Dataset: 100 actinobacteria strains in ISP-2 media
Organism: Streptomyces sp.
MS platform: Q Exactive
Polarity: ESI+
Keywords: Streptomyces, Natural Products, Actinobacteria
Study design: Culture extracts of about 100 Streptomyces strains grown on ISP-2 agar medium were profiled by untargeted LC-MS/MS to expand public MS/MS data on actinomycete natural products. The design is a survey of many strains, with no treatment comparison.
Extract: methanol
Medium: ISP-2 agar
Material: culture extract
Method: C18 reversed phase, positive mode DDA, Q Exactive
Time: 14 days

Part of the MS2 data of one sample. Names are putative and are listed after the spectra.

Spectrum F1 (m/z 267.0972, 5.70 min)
126.055 100 = C6H8NO2+, 267.098 55 = C12H15N2O5+ (precursor), 154.050 43 = C7H8NO3+, 221.092 39 = C11H13N2O3+ (loss of CH2O2), 114.055 27 = C5H8NO2+, 108.044 21 = C6H6NO+, 123.080 21, 169.086 12 = C9H13O3+ (loss of C3H2N2O2), 249.087 9 = C12H13N2O4+ (loss of H2O), 203.081 8 = C11H11N2O2+ (loss of CH2O2 + H2O), 194.081 8 = C10H12NO3+ (loss of C2H3NO2), 209.117 7, 209.078 7, 109.101 6 = C8H13+, 121.101 6 = C9H13+, 249.149 6, 109.065 5 = C7H9O+, 203.144 5
Spectrum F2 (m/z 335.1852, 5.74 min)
123.117 100 = C9H15+, 151.112 58 = C10H15O+, 109.101 37 = C8H13+, 159.117 34 = C12H15+, 165.055 32 = C9H9O3+, 141.055 21 = C7H9O3+, 169.050 19 = C8H9O4+, 167.070 19 = C9H11O3+, 193.050 17 = C10H9O4+, 109.065 15 = C7H9O+, 123.080 14, 125.023 13 = C6H5O3+, 299.164 12 = C19H23O3+ (loss of 2 H2O), 295.115 12, 115.075 12 = C6H11O2+, 317.175 12 = C19H25O4+ (loss of H2O), 135.117 12 = C10H15+, 209.081 12 = C11H13O4+
Spectrum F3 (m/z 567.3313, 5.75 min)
227.107 100 = C15H15O2+, 177.055 80 = C10H9O3+, 125.096 47 = C8H13O+, 161.096 31 = C11H13O+, 149.096 28 = C10H13O+, 179.070 28 = C10H11O3+, 157.101 27 = C12H13+, 163.112 21 = C11H15O+, 121.101 19 = C9H13+, 175.075 19 = C11H11O2+, 549.321 18 = C34H45O6+ (loss of H2O), 331.170 18 = C23H23O2+, 143.107 17 = C8H15O2+, 187.075 17 = C12H11O2+, 245.117 16 = C15H17O3+, 201.128 16 = C14H17O+, 135.080 15 = C9H11O+, 205.086 15 = C12H13O3+
Spectrum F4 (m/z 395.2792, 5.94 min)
149.133 100 = C11H17+, 189.164 72 = C14H21+, 277.180 69 = C17H25O3+, 207.174 59 = C14H23O+, 123.117 53 = C9H15+, 107.086 49 = C8H11+, 109.101 42 = C8H13+, 133.101 31 = C10H13+, 137.096 30 = C9H13O+, 261.185 30 = C17H25O2+, 147.117 29 = C11H15+, 121.101 27 = C9H13+, 135.117 23 = C10H15+, 341.248 22 = C23H33O2+ (loss of 3 H2O), 243.174 19, 163.148 18 = C12H19+, 119.086 18 = C9H11+, 201.164 17 = C15H21+
Spectrum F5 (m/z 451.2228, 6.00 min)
117.070 100 = C9H9+, 145.065 20 = C10H9O+, 123.080 10, 174.091 9 = C11H12NO+, 119.086 9 = C9H11+, 202.086 6 = C12H12NO2+, 115.054 6 = C9H7+, 146.060 6 = C9H8NO+, 135.080 5 = C9H11O+, 249.146 4, 118.073 4, 163.075 4, 147.080 4, 134.060 4, 216.102 3
Spectrum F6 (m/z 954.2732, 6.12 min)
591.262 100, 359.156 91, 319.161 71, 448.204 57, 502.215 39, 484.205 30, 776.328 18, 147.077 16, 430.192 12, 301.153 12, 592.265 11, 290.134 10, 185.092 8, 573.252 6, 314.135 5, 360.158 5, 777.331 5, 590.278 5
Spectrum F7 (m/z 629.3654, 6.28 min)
487.303 100 = C27H44NaO6+, 629.366 90 = C34H54NaO9+ (precursor), 445.220 51 = C23H34NaO7+, 585.376 32 = C33H54NaO7+ (loss of CO2), 363.214 31 = C19H32NaO5+, 303.156 20 = C16H24NaO4+, 488.306 16, 401.194 16 = C21H30NaO6+, 611.355 12 = C34H52NaO8+ (loss of H2O), 593.345 10, 446.223 8, 575.335 7, 586.380 6, 364.220 5, 179.068 5 = C8H12NaO3+, 401.231 5, 469.292 4 = C27H42NaO5+, 123.042 3
Spectrum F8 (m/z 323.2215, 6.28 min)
109.101 100 = C8H13+, 123.117 94 = C9H15+, 167.143 38 = C11H19O+, 151.112 29 = C10H15O+, 149.132 25 = C11H17+, 107.086 21 = C8H11+, 121.065 20 = C8H9O+, 121.101 17 = C9H13+, 111.080 15 = C7H11O+, 127.112 15 = C8H15O+, 135.080 11 = C9H11O+, 109.065 11 = C7H9O+, 135.117 10 = C10H15+, 219.138 10 = C14H19O2+, 305.211 10 = C19H29O3+ (loss of H2O), 119.085 8 = C9H11+, 123.080 8, 153.127 8 = C10H17O+

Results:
F1 (267.0972): Ion formula C12H15N2O5+; adduct and structure open. Class: Carboxylic acids and derivatives.
F2 (335.1852): Ion formula C19H27O5+; adduct and structure open.
F3 (567.3313): Ion formula C34H47O7+; adduct and structure open.
F4 (395.2792): Ion formula C23H39O5+; adduct and structure open. (p = 0.99)
F5 (451.2228): Ion formula C26H31N2O5+; adduct and structure open.
F6 (954.2732): No annotation.
F7 (629.3654): C34H54NaO9+; most likely C34H54O9 as [M+Na]+. No structure assigned. (p = 0.99)
F8 (323.2215): Ion formula C19H31O4+; adduct and structure open.
